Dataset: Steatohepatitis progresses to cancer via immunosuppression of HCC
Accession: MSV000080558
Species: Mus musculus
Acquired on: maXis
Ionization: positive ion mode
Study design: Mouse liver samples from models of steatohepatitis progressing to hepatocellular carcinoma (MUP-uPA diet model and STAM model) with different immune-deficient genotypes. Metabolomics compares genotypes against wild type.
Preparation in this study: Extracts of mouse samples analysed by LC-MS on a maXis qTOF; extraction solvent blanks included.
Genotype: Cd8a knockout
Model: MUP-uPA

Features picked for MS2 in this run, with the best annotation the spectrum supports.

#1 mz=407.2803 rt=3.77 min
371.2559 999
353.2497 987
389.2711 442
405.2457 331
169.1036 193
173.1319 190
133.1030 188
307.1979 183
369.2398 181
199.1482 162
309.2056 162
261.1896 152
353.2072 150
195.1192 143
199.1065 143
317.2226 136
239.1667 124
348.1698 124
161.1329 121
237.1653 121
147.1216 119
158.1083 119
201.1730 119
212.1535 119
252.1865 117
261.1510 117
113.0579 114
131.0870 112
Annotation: Fragments: 389.2711 C24H37O4+, 371.2559 C24H35O3+, 353.2497 C24H33O2+. Ion formula C24H39O5+; adduct and structure open.

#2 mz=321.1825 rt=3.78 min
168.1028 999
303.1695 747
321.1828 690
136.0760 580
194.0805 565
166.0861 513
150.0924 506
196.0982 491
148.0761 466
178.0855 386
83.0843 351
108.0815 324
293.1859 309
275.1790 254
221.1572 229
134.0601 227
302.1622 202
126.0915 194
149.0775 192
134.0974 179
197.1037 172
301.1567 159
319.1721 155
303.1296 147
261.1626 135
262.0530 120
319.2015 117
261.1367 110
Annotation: Fragment formulas: 303.1695 C17H23N2O3+, 168.1028 C9H14NO2+, 136.0760 C8H10NO+. Ion formula C17H25N2O4+; adduct and structure open.

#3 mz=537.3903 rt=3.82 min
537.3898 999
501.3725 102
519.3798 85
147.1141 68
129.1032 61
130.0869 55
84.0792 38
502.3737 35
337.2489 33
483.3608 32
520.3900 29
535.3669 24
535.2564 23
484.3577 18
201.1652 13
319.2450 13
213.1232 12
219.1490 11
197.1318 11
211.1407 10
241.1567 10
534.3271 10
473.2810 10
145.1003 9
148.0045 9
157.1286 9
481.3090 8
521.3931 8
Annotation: Main product ions: 519.3798 C30H51N2O5+, 501.3725 C30H49N2O4+, 147.1141 C6H15N2O2+. Likely formula C30H52N2O6 ([M+H]+, ion C30H53N2O6+).
